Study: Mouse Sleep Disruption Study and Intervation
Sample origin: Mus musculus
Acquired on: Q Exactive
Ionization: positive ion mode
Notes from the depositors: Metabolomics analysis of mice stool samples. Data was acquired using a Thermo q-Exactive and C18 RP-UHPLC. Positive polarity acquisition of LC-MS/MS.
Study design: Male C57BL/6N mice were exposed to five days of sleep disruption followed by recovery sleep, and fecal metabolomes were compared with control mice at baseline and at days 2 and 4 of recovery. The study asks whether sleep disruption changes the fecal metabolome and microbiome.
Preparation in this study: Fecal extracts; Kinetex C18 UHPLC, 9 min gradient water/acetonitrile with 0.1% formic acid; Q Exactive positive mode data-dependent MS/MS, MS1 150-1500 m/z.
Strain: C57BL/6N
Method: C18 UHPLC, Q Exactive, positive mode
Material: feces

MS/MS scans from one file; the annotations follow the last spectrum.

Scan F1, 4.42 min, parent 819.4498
361.0742 [100];
269.0627 [64] "C10H14NaO7+";
299.0731 [54] "C11H16NaO8+";
343.0638 [46];
819.4501 [44] "C42H68NaO14+ (precursor)";
185.0421 [35] "C6H10NaO5+";
281.0626 [33] "C11H14NaO7+";
119.0103 [19] "C5H4NaO2+";
137.0209 [17] "C5H6NaO3+";
203.0522 [10] "C6H12NaO6+";
362.0767 [9];
379.0851 [8];
181.0109 [8] "C6H6NaO5+";
270.0657 [7];
245.0622 [6] "C8H14NaO7+";
429.2630 [5];
163.0005 [5] "C6H4NaO4+";
199.0218 [5] "C6H8NaO6+";
300.0775 [4];
95.0856 [4] "C7H11+";
217.0324 [4];
344.0688 [3]
Scan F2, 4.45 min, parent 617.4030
95.0855 [100] "C7H11+";
109.1012 [92] "C8H13+";
203.1794 [76] "C15H23+";
107.0856 [65] "C8H11+";
149.1325 [57] "C11H17+";
159.0288 [54] "C6H7O5+";
189.1636 [53] "C14H21+";
161.1325 [53] "C12H17+";
217.1955 [53] "C16H25+";
177.1638 [52] "C13H21+";
423.3618 [52] "C30H47O+";
121.1012 [49] "C9H13+";
175.1481 [48] "C13H19+";
135.1167 [48] "C10H15+";
133.1011 [48] "C10H13+";
163.1480 [48] "C12H19+";
229.1954 [48] "C17H25+";
147.1168 [45] "C11H15+";
119.0855 [43] "C9H11+";
201.1637 [43] "C15H21+";
215.1793 [38] "C16H23+";
81.0699 [37] "C6H9+"
Scan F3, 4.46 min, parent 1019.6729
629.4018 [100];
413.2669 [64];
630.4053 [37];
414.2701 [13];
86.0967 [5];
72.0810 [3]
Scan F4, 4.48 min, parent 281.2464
69.0702 [100] "C5H9+";
97.1012 [99] "C7H13+";
83.0856 [91] "C6H11+";
81.0700 [60] "C6H9+";
95.0855 [57] "C7H11+";
109.1011 [41] "C8H13+";
111.1168 [38] "C8H15+";
55.0547 [38] "C4H7+";
245.2261 [36] "C18H29+";
121.1011 [33] "C9H13+";
263.2367 [31] "C18H31O+";
57.0704 [29] "C4H9+";
133.1011 [29] "C10H13+";
135.1168 [29] "C10H15+";
67.0546 [27] "C5H7+";
147.1167 [26] "C11H15+";
149.1325 [25] "C11H17+";
107.0855 [24] "C8H11+";
119.0855 [22] "C9H11+";
123.1167 [20] "C9H15+";
161.1325 [20];
281.2471 [20] "C18H33O2+ (precursor)"
Scan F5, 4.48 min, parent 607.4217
439.3574 [100] "C30H47O2+";
95.0855 [83] "C7H11+";
189.1638 [79] "C14H21+";
207.1744 [71] "C14H23O+";
201.1638 [67] "C15H21+";
177.1638 [63] "C13H21+";
421.3464 [62];
175.1481 [62] "C13H19+";
133.1012 [61] "C10H13+";
121.1012 [60] "C9H13+";
149.1327 [59] "C11H17+";
109.1012 [57] "C8H13+";
215.1797 [56] "C16H23+";
119.0856 [52] "C9H11+";
161.1325 [48] "C12H17+";
147.1168 [46] "C11H15+";
159.1169 [45] "C12H15+";
107.0855 [43] "C8H11+";
440.3597 [42];
203.1796 [42] "C15H23+";
135.1168 [41] "C10H15+";
187.1482 [41] "C14H19+"
Scan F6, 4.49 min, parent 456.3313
85.0285 [100] "C4H5O2+";
456.3317 [88] "C25H46NO6+ (precursor)";
60.0812 [26] "C3H10N+";
121.1011 [25] "C9H13+";
135.1167 [19] "C10H15+";
277.2158 [18] "C18H29O2+";
95.0855 [13] "C7H11+";
81.0700 [11] "C6H9+";
107.0855 [9] "C8H11+";
93.0699 [9] "C7H9+";
144.1018 [8] "C7H14NO2+";
149.1325 [8] "C11H17+";
109.1011 [7] "C8H13+";
133.1012 [7] "C10H13+";
379.2477 [7] "C22H35O5+";
67.0546 [7] "C5H7+";
147.1167 [6] "C11H15+";
83.0856 [6] "C6H11+";
161.1323 [5] "C12H17+";
159.1168 [5] "C12H15+";
119.0854 [5] "C9H11+";
175.1480 [5] "C13H19+"
Scan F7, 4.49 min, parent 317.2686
97.1012 [100] "C7H13+";
83.0856 [89] "C6H11+";
69.0702 [83] "C5H9+";
95.0855 [59] "C7H11+";
81.0700 [54] "C6H9+";
263.2367 [51] "C18H31O+";
245.2263 [41] "C18H29+";
111.1168 [41] "C8H15+";
109.1012 [37] "C8H13+";
121.1011 [35] "C9H13+";
55.0547 [32] "C4H7+";
281.2468 [29] "C18H33O2+";
149.1325 [28] "C11H17+";
135.1167 [27] "C10H15+";
57.0704 [27] "C4H9+";
67.0545 [26] "C5H7+";
133.1010 [24] "C10H13+";
123.1168 [23] "C9H15+";
93.0699 [22] "C7H9+";
161.1326 [21] "C12H17+";
147.1167 [20] "C11H15+";
163.1480 [20] "C12H19+"
Scan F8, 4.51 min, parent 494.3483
85.0285 [100] "C4H5O2+";
494.3476 [72] "C28H48NO6+ (precursor)";
123.0440 [60] "C7H7O2+";
333.2420 [36] "C21H33O3+";
60.0812 [20] "C3H10N+";
334.2461 [7];
144.1021 [6] "C7H14NO2+";
435.2741 [6] "C25H39O6+";
149.0966 [5] "C10H13O+";
109.1011 [4];
163.0754 [3];
124.0472 [3];
111.0441 [3]
Scan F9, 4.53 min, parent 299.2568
97.1012 [100] "C7H13+";
69.0702 [93] "C5H9+";
83.0857 [86] "C6H11+";
81.0701 [65] "C6H9+";
95.0855 [61] "C7H11+";
109.1013 [46] "C8H13+";
55.0547 [39] "C4H7+";
111.1168 [34] "C8H15+";
121.1012 [34] "C9H13+";
67.0545 [34] "C5H7+";
57.0704 [31] "C4H9+";
133.1012 [31] "C10H13+";
263.2372 [29] "C18H31O+";
245.2265 [28] "C18H29+";
107.0854 [28] "C8H11+";
135.1167 [27] "C10H15+";
225.1323 [27];
149.1324 [25] "C11H17+";
123.1169 [22] "C9H15+";
147.1169 [21] "C11H15+";
161.1328 [20] "C12H17+";
93.0698 [20] "C7H9+"
Scan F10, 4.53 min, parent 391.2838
355.2632 [100] "C24H35O2+";
327.2678 [68] "C23H35O+";
373.2738 [56] "C24H37O3+";
309.2568 [50] "C23H33+";
337.2523 [38] "C24H33O+";
215.1796 [31] "C16H23+";
356.2663 [31];
161.1325 [28] "C12H17+";
147.1168 [27] "C11H15+";
374.2770 [18];
328.2712 [17];
201.1636 [16] "C15H21+";
107.0855 [15] "C8H11+";
145.1011 [15] "C11H13+";
319.2418 [15] "C24H31+";
199.1480 [15] "C15H19+";
121.1011 [15] "C9H13+";
159.1169 [14] "C12H15+";
149.1325 [13] "C11H17+";
213.1637 [13] "C16H21+";
310.2600 [12];
133.1011 [12] "C10H13+"
Scan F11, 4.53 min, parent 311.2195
293.2103 [100] "C18H29O3+";
209.1171 [43] "C12H17O3+";
275.2000 [41] "C18H27O2+";
237.1120 [36];
81.0700 [31] "C6H9+";
95.0855 [26] "C7H11+";
121.1011 [24] "C9H13+";
294.2133 [23];
109.1012 [21] "C8H13+";
67.0546 [17] "C5H7+";
93.0700 [16] "C7H9+";
153.0910 [16] "C9H13O2+";
133.1011 [15] "C10H13+";
107.0856 [15] "C8H11+";
167.1068 [13] "C10H15O2+";
79.0544 [11] "C6H7+";
97.1012 [11] "C7H13+";
69.0702 [10] "C5H9+";
276.2032 [10];
147.1169 [10] "C11H15+";
247.2062 [10] "C17H27O+";
119.0855 [9] "C9H11+"
Scan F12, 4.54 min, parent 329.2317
293.2105 [100] "C18H29O3+";
275.2002 [37] "C18H27O2+";
294.2139 [23];
81.0700 [15] "C6H9+";
95.0855 [14] "C7H11+";
121.1011 [13] "C9H13+";
311.2206 [11] "C18H31O4+";
109.1012 [11] "C8H13+";
153.0911 [11] "C9H13O2+";
167.1067 [10] "C10H15O2+";
265.2158 [9] "C17H29O2+";
67.0546 [9] "C5H7+";
93.0698 [8] "C7H9+";
107.0854 [7] "C8H11+";
133.1011 [7] "C10H13+";
276.2038 [6];
135.1169 [6] "C10H15+";
139.1120 [6] "C9H15O+";
257.1895 [6] "C18H25O+";
147.1168 [5] "C11H15+";
97.1012 [5] "C7H13+";
79.0544 [5] "C6H7+"
Scan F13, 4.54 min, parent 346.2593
293.2105 [100] "C18H29O3+";
311.2209 [33] "C18H31O4+";
275.2000 [31] "C18H27O2+";
294.2142 [24];
81.0701 [9] "C6H9+";
265.2161 [9] "C17H29O2+";
121.1012 [9] "C9H13+";
153.0910 [8] "C9H13O2+";
167.1068 [8] "C10H15O2+";
312.2249 [8];
109.1013 [8] "C8H13+";
276.2037 [6];
95.0856 [6] "C7H11+";
257.1897 [5] "C18H25O+";
67.0546 [5] "C5H7+";
147.1169 [5] "C11H15+";
133.1013 [4] "C10H13+";
247.2058 [4];
119.0856 [4];
123.1167 [4];
107.0855 [4];
131.0855 [3]
Scan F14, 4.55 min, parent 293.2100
293.2102 [100] "C18H29O3+ (precursor)";
275.1999 [93] "C18H27O2+";
81.0700 [71] "C6H9+";
93.0700 [51] "C7H9+";
67.0547 [47] "C5H7+";
121.1010 [42] "C9H13+";
107.0855 [41] "C8H11+";
95.0854 [37] "C7H11+";
171.1381 [34] "C10H19O2+";
133.1012 [32] "C10H13+";
79.0545 [31] "C6H7+";
109.1011 [28] "C8H13+";
69.0702 [27] "C5H9+";
119.0855 [27] "C9H11+";
91.0541 [24] "C7H7+";
149.0962 [24] "C10H13O+";
147.1169 [24] "C11H15+";
145.1010 [22] "C11H13+";
131.0854 [22] "C10H11+";
167.1068 [21] "C10H15O2+";
105.0698 [21] "C8H9+";
159.1169 [21] "C12H15+"
Scan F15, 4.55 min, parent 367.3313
72.0811 [100] "C4H10N+";
349.3217 [83] "C22H41N2O+";
332.2943 [68] "C22H38NO+";
85.0285 [33] "C4H5O2+";
367.3316 [22] "C22H43N2O2+ (precursor)";
70.0655 [20] "C4H8N+";
333.2974 [19];
350.3297 [18];
95.0855 [12] "C7H11+";
121.1011 [11] "C9H13+";
89.1074 [9] "C4H13N2+";
93.0698 [8] "C7H9+";
81.0700 [8] "C6H9+";
138.1276 [7] "C9H16N+";
107.0856 [7] "C8H11+";
309.2046 [6];
248.2369 [6] "C17H30N+";
109.1012 [6] "C8H13+";
135.1166 [5] "C10H15+";
73.0845 [5];
123.1170 [5] "C9H15+";
67.0546 [5] "C5H7+"
Scan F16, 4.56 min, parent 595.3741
188.0706 [100] "C11H10NO2+ (*C(Cc1c[nH]c2ccccc12)C(=O)O)";
205.0973 [56] "C11H13N2O2+ (*NC(Cc1c[nH]c2ccccc12)C(=O)O)";
337.2522 [38] "C24H33O+";
541.3418 [22] "C35H45N2O3+";
159.0920 [21] "C10H11N2+ tryptophan immonium";
319.2412 [19] "C24H31+";
189.0739 [13];
209.1322 [11] "C16H17+";
338.2544 [10];
213.1628 [10] "C16H21+";
542.3448 [9];
146.0602 [8] "C9H8NO+";
227.1428 [7] "C16H19O+";
206.1009 [6];
457.2570 [6];
107.0856 [6] "C8H11+";
227.1793 [6] "C17H23+";
95.0857 [5];
81.0700 [5];
130.0651 [4] "C9H8N+ indolylmethyl (quinolinium)";
147.1168 [4] "C11H15+";
295.2051 [4] "C21H27O+"
Scan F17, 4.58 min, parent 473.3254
149.0962 [100] "C10H13O+";
95.0856 [88] "C7H11+";
109.1012 [78] "C8H13+";
121.1012 [70] "C9H13+";
187.1483 [64] "C14H19+";
107.0855 [63] "C8H11+";
161.1328 [62] "C12H17+";
177.1640 [60] "C13H21+";
185.1325 [60] "C14H17+";
81.0701 [57] "C6H9+";
135.1169 [56] "C10H15+";
119.0855 [53] "C9H11+";
147.1169 [50] "C11H15+";
159.1172 [49] "C12H15+";
149.1323 [48] "C11H17+";
173.1329 [46] "C13H17+";
133.1013 [44] "C10H13+";
175.1478 [41] "C13H19+";
199.1483 [41] "C15H19+";
145.1014 [38] "C11H13+";
201.1637 [37] "C15H21+";
163.1479 [37] "C12H19+"
Scan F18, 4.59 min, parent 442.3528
85.0285 [100] "C4H5O2+";
442.3530 [54] "C25H48NO5+ (precursor)";
60.0812 [17] "C3H10N+";
69.0702 [8] "C5H9+";
83.0857 [6] "C6H11+";
95.0855 [6] "C7H11+";
97.1012 [5] "C7H13+";
81.0700 [5] "C6H9+";
109.1012 [4] "C8H13+";
86.0318 [4];
144.1020 [4];
55.0548 [3]
Scan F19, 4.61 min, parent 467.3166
119.0856 [100] "C9H11+";
109.0649 [83];
95.0856 [71] "C7H11+";
187.1482 [60] "C14H19+";
161.1326 [53] "C12H17+";
145.1011 [52] "C11H13+";
109.1011 [50] "C8H13+";
173.1324 [49] "C13H17+";
415.3207 [49];
81.0701 [46] "C6H9+";
107.0856 [46] "C8H11+";
159.1170 [45] "C12H15+";
147.1160 [44] "C11H15+";
189.1634 [44] "C14H21+";
121.1008 [41] "C9H13+";
201.1635 [36] "C15H21+";
93.0699 [35] "C7H9+";
397.3104 [34];
133.1013 [32] "C10H13+";
199.1482 [31] "C15H19+";
175.1481 [29] "C13H19+";
421.3111 [29] "C29H41O2+"
Scan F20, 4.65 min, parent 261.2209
261.2210 [100] "C18H29O+ (precursor)";
121.1012 [40] "C9H13+";
135.1168 [29] "C10H15+";
243.2105 [28] "C18H27+";
81.0701 [23] "C6H9+";
95.0855 [20] "C7H11+";
161.1325 [20] "C12H17+";
93.0699 [19] "C7H9+";
147.1170 [17] "C11H15+";
133.1012 [16] "C10H13+";
67.0546 [15] "C5H7+";
109.1013 [14] "C8H13+";
107.0855 [14] "C8H11+";
79.0544 [13] "C6H7+";
149.1327 [12] "C11H17+";
119.0855 [10] "C9H11+";
131.0855 [10] "C10H11+";
91.0543 [9] "C7H7+";
225.1330 [9];
105.0699 [9] "C8H9+";
145.1012 [9] "C11H13+";
159.1171 [7] "C12H15+"
Scan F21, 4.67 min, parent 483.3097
159.1169 [100] "C12H15+";
95.0855 [51] "C7H11+";
175.1481 [50] "C13H19+";
185.1326 [47] "C14H17+";
161.1326 [46] "C12H17+";
173.1324 [43] "C13H17+";
109.1012 [42] "C8H13+";
203.1429 [40] "C14H19O+";
121.1010 [38] "C9H13+";
437.3090 [38];
187.1480 [37] "C14H19+";
119.0855 [37] "C9H11+";
107.0854 [31] "C8H11+";
147.1169 [30] "C11H15+";
149.0961 [30] "C10H13O+";
465.2996 [30];
145.1014 [29] "C11H13+";
133.1010 [28] "C10H13+";
171.1169 [28] "C13H15+";
217.1587 [26] "C15H21O+";
419.2938 [25];
231.1381 [24]
Scan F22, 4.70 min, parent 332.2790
279.2315 [100] "C18H31O2+";
95.0855 [39] "C7H11+";
81.0701 [36] "C6H9+";
297.2418 [34] "C18H33O3+";
261.2210 [29] "C18H29O+";
109.1012 [27] "C8H13+";
280.2349 [23];
123.1168 [19] "C9H15+";
121.1011 [18] "C9H13+";
67.0546 [17] "C5H7+";
149.0598 [10];
298.2453 [9];
243.2106 [9] "C18H27+";
107.0855 [9] "C8H11+";
135.1168 [9] "C10H15+";
69.0702 [9] "C5H9+";
93.0700 [8] "C7H9+";
147.1170 [7] "C11H15+";
133.1013 [7] "C10H13+";
161.1324 [7] "C12H17+";
262.2245 [7];
137.1324 [6] "C10H17+"
Scan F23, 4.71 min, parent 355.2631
309.2569 [100] "C23H33+";
355.2634 [70] "C24H35O2+ (precursor)";
145.1012 [61] "C11H13+";
310.2604 [29];
149.1325 [24] "C11H17+";
337.2525 [14] "C24H33O+";
199.1481 [12] "C15H19+";
81.0700 [9] "C6H9+";
95.0856 [9] "C7H11+";
213.1639 [9] "C16H21+";
147.1167 [9] "C11H15+";
107.0855 [8] "C8H11+";
109.1012 [8] "C8H13+";
159.1168 [7] "C12H15+";
215.1796 [7] "C16H23+";
161.1325 [7] "C12H17+";
201.1636 [7] "C15H21+";
245.1535 [7] "C16H21O2+";
146.1045 [6];
121.1013 [6] "C9H13+";
163.1483 [6] "C12H19+";
227.1792 [6] "C17H23+"
Scan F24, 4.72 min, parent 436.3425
309.2571 [100] "C23H33+";
373.2736 [99] "C24H37O3+";
355.2636 [85] "C24H35O2+";
145.1011 [52] "C11H13+";
95.0855 [50] "C7H11+";
436.3421 [38] "C26H46NO4+ (precursor)";
159.1170 [37] "C12H15+";
374.2751 [31];
337.2527 [31] "C24H33O+";
119.0857 [31] "C9H11+";
391.2839 [29] "C24H39O4+";
109.1010 [29] "C8H13+";
201.1639 [28] "C15H21+";
173.1322 [28] "C13H17+";
147.1167 [28] "C11H15+";
187.1484 [27] "C14H19+";
161.1326 [27] "C12H17+";
310.2614 [25];
133.1011 [25] "C10H13+";
107.0855 [24] "C8H11+";
81.0699 [23] "C6H9+";
189.1638 [22] "C14H21+"
Scan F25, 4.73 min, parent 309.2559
309.2570 [100] "C23H33+ (precursor)";
145.1012 [47] "C11H13+";
149.1325 [18] "C11H17+";
215.1796 [11] "C16H23+";
201.1637 [11] "C15H21+";
213.1638 [8] "C16H21+";
199.1481 [8] "C15H19+";
227.1792 [7] "C17H23+";
147.1169 [7] "C11H15+";
161.1325 [7] "C12H17+";
107.0856 [7] "C8H11+";
159.1170 [6] "C12H15+";
146.1045 [5];
95.0856 [5] "C7H11+";
113.0597 [5];
81.0700 [4] "C6H9+";
109.1011 [4] "C8H13+";
121.1012 [4] "C9H13+";
93.0700 [4] "C7H9+";
105.0698 [4] "C8H9+";
119.0856 [3] "C9H11+";
133.1011 [3] "C10H13+"

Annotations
F1 (819.4498): Ion C42H68NaO14+, likely [M+Na]+ of C42H68O14; structure open. Estimated probability 0.99.
Ranked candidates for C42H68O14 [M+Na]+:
Soyasaponin III, CC1(C)CC(O)C2(C)CCC3(C)C(=CCC4C5(C)CCC(OC6OC(C(=O)O)C(O)C(O)C6OC6OC(CO)C(O)C(O)C6O)C(C)(CO)C5CCC43C)C2C1: 0.47
CC1(C)CCC2(CO)C(O)CC3(C)C(=CCC4C5(C)CCC(OC6OC(C(=O)O)C(O)C(O)C6OC6OC(CO)C(O)C(O)C6O)C(C)(C)C5CCC43C)C2C1: 0.05
CC1(C)CCC2(C(=O)O)CCC3(C)C(CCC4C5(C)CCCC(C)(OC6OC(C(=O)O)C(O)C(O)C6OC6OC(CO)C(O)C(O)C6O)C5CCC43C)C2(C)C1: 0.04
other: 0.44
F2 (617.4030): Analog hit: a known compound | CC(=O)OCC1(C)C(OC(C)=O)CCC2(C)CC3CCC4C(=CC(=O)C5C(C)(C)C(OC(C)=O)CCC45C)CC3(C)CC21 | [M+H]+ | delta +18.0106 | +H2O. Ion formula C36H57O8+. Likely change: water added: a hydrated form, or a less dehydrated ion of the same compound.
F3 (1019.6729): No annotation.
F4 (281.2464): The ion is C18H33O2+. Class: Fatty Acyls. Estimated probability 1.00.
F5 (607.4217): Ion C35H59O8+, likely [M+H]+ of C35H58O8; structure open. Class: Prenol lipids.
Ranked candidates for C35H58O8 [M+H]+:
CC1(C)CC2C3=CCC4C5(C)CCC(O)C(C)(CO)C5CCC4(C)C3(C)CCC2(C)C(OC2OCC(O)C(O)C2O)C1O: 0.13
CC1(C)CC2C3=CCC4C5(C)CCC(O)C(C)(CO)C5CCC4(C)C3(C)CCC2(C)C(O)C1OC1OCC(O)C(O)C1O: 0.05
other: 0.82
F6 (456.3313): acylcarnitine; CAR 18:2;O2; C25H45NO6; [M+H]+. Only the carbons, unsaturation and extra oxygens of the chain are known.
F7 (317.2686): Ion C18H37O4+, likely [M+H]+ of C18H36O4; structure open.
F8 (494.3483): acylcarnitine; CAR 21:4;O2; C28H47NO6; [M+H]+.
F9 (299.2568): The ion is C18H35O3+.
F10 (391.2838): C24H38O4, seen as [M+H]+. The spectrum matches 12-Ketolithocholic acid, CC(CCC(=O)O)C1CCC2C3CCC4CC(O)CCC4(C)C3CC(=O)C12C (MSI level 2).
F11 (311.2195): The ion is C18H31O4+. Estimated probability 1.00.
F12 (329.2317): The ion is C18H33O5+. Class: Fatty Acyls. Estimated probability 1.00.
F13 (346.2593): Ion C18H36NO5+, likely [M+NH4]+ of C18H32O5; structure open. Class: Fatty Acyls.
F14 (293.2100): The ion is C18H29O3+. Estimated probability 1.00.
F15 (367.3313): The ion is C22H43N2O2+. Estimated probability 0.99.
F16 (595.3741): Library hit: Trp-CA; C35H50N2O6; [M+H]+; CC(CCC(=O)NC(Cc1c[nH]c2ccccc12)C(=O)O)C1CCC2C3C(O)CC4CC(O)CCC4(C)C3CC(O)C12C. No standard was run, so an isomer is possible.
F17 (473.3254): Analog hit: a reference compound | C=C(C)C1CCC2(C(=O)O)CCC3(C)C(CCC4C5(C)CCC(=O)C(C)(C)C5C(O)CC43C)C12 | [M+H]+ | delta +1.9793 | +O -CH2. Ion C29H45O5+, neutral C29H44O5. The scaffold is a hypothesis.
F18 (442.3528): CAR 18:1;O, C25H47NO5, [M+H]+; acylcarnitine by its class-specific fragments. Only the carbons, unsaturation and extra oxygens of the chain are known.
F19 (467.3166): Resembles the [M+H-H2O]+ spectrum of Asiatic Acid (CC1CCC2(C(=O)O)CCC3(C)C(=CCC4C5(C)CC(O)C(O)C(C)(CO)C5CCC43C)C2C1C, m/z 471.3469); the precursor differs by -H4. Ion formula C30H43O4+. The link is tentative.
F20 (261.2209): The ion is C18H29O+. May be an in-source fragment of F22.
F21 (483.3097): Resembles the [M+H]+ spectrum of a known compound (C#CCOC(=O)C1(C)CCC2(C)CCC3(C)C(=C2C1)CC(=O)C1C2(C)CCC(OC(C)=O)C(C)(C)C2CCC13C, m/z 551.3731); the precursor differs by -C5H8. So [M+H]+ of C30H42O5. The formula is firmer than the structure.
F22 (332.2790): Ion C18H38NO4+, likely [M+NH4]+ of C18H34O4; structure open. Estimated probability 0.96.
F23 (355.2631): The ion is C24H35O2+.
F24 (436.3425): The ion is C26H46NO4+. Class: Steroids and steroid derivatives. Estimated probability 0.91.
F25 (309.2559): The ion is C23H33+. Possibly formed in the source.
